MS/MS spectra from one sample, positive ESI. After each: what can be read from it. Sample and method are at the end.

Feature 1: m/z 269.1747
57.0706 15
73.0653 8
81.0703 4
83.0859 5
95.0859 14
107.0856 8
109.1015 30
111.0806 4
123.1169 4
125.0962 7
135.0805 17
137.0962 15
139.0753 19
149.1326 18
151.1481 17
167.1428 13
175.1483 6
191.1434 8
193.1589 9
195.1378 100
Ion C15H25O4+, likely [M+H]+ of C15H24O4; structure open. Retention time: 563 s.
Peak assignments: 195.1378 C12H19O2+ (C3H6O2 lost); 193.1589 C13H21O+ (C2H4O3 lost); 191.1434 C13H19O+ (C2H6O3 lost); 175.1483 C13H19+ (C2H6O4 lost); 167.1428 C11H19O+ (C4H6O3 lost); 151.1481 C11H19+ (C4H6O4 lost); 149.1326 C11H17+ (C4H8O4 lost); 139.0753 C8H11O2+ (C7H14O2 lost); 137.0962 C9H13O+ (C6H12O3 lost); 135.0805 C9H11O+ (C6H14O3 lost); 125.0962 C8H13O+ (C7H12O3 lost); 123.1169 C9H15+ (C6H10O4 lost); 111.0806 C7H11O+ (C8H14O3 lost); 109.1015 C8H13+ (C7H12O4 lost); 107.0856 C8H11+ (C7H14O4 lost); 95.0859 C7H11+ (C8H14O4 lost); 83.0859 C6H11+ (C9H14O4 lost); 81.0703 C6H9+ (C9H16O4 lost); 73.0653 C4H9O+ (C11H16O3 lost); 57.0706 C4H9+

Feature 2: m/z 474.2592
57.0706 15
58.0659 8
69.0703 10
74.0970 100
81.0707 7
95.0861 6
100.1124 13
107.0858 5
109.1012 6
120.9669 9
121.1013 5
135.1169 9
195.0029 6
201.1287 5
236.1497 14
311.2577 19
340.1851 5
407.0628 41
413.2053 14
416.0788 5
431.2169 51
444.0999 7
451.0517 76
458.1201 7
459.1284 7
Ion C21H42NNaO7P+, likely [M+Na]+ of C21H42NO7P; structure open. Retention time: 563 s.
Peak assignments: 431.2169 C19H37NaO7P+ (C2H5N lost); 201.1287 C14H17O+; 195.0029 C3H9NaO6P+; 135.1169 C10H15+; 121.1013 C9H13+; 109.1012 C8H13+; 107.0858 C8H11+; 100.1124 C6H14N+; 95.0861 C7H11+; 81.0707 C6H9+; 74.0970 C4H12N+; 69.0703 C5H9+; 58.0659 C3H8N+; 57.0706 C4H9+

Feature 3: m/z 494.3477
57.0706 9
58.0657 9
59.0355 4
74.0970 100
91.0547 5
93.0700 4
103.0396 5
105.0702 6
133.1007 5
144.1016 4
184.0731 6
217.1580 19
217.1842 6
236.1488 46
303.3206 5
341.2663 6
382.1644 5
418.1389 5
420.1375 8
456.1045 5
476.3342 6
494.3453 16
Lipid: LDGTS 18:4 (C28H47NO6, [M+H]+). Retention time: 560 s.
Peak assignments: 494.3453 precursor; 144.1016 C7H14NO2+; 133.1007 C10H13+; 105.0702 C8H9+; 103.0396 C4H7O3+; 93.0700 C7H9+; 91.0547 C7H7+; 74.0970 C4H12N+; 58.0657 C3H8N+; 57.0706 C4H9+

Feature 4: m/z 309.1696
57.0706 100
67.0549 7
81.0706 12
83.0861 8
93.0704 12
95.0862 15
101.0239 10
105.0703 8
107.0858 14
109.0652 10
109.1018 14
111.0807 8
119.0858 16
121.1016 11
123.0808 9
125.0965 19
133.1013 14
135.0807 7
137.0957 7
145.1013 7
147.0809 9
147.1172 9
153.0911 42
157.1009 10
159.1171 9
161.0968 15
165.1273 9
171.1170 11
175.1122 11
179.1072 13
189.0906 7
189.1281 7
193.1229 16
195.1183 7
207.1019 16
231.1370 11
Ion formula C17H25O5+; adduct and structure open. Retention time: 561 s.
Peak assignments: 207.1019 C12H15O3+ (C5H10O2 lost); 195.1183 C15H15+ (C2H10O5 lost); 193.1229 C12H17O2+ (C5H8O3 lost); 189.1281 C13H17O+ (C4H8O4 lost); 189.0906 C12H13O2+ (C5H12O3 lost); 179.1072 C11H15O2+ (C6H10O3 lost); 175.1122 C12H15O+ (C5H10O4 lost); 171.1170 C13H15+ (C4H10O5 lost); 165.1273 C11H17O+ (C6H8O4 lost); 161.0968 C11H13O+ (C6H12O4 lost); 159.1171 C12H15+ (C5H10O5 lost); 157.1009 C12H13+ (C5H12O5 lost); 153.0911 C9H13O2+ (C8H12O3 lost); 147.1172 C11H15+ (C6H10O5 lost); 147.0809 C10H11O+ (C7H14O4 lost); 145.1013 C11H13+ (C6H12O5 lost); 137.0957 C9H13O+ (C8H12O4 lost); 135.0807 C9H11O+ (C8H14O4 lost); 133.1013 C10H13+ (C7H12O5 lost); 125.0965 C8H13O+ (C9H12O4 lost); 123.0808 C8H11O+ (C9H14O4 lost); 121.1016 C9H13+ (C8H12O5 lost); 119.0858 C9H11+ (C8H14O5 lost); 111.0807 C7H11O+ (C10H14O4 lost); 109.1018 C8H13+; 109.0652 C7H9O+; 107.0858 C8H11+; 105.0703 C8H9+; 101.0239 C4H5O3+; 95.0862 C7H11+; 93.0704 C7H9+; 83.0861 C6H11+; 81.0706 C6H9+; 67.0549 C5H7+; 57.0706 C4H9+

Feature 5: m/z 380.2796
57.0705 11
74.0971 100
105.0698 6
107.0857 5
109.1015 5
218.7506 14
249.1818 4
Ion formula C22H38NO4+; adduct and structure open. Retention time: 560 s.
Peak assignments: 109.1015 C8H13+; 107.0857 C8H11+; 105.0698 C8H9+; 74.0971 C4H12N+; 57.0705 C4H9+

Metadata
Source given for the study: environmental samples
Acquired on: Q Exactive HF
Preparation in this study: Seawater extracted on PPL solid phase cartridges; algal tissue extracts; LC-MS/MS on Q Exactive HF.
This injection: setting: kelp forest site 2; extract: PPL solid phase extraction; material: seawater dissolved organic matter; water position: Mid_water
Project: Non-targeted Metabolomics from Kelp Forest Dissolved Organic Matter
Tags: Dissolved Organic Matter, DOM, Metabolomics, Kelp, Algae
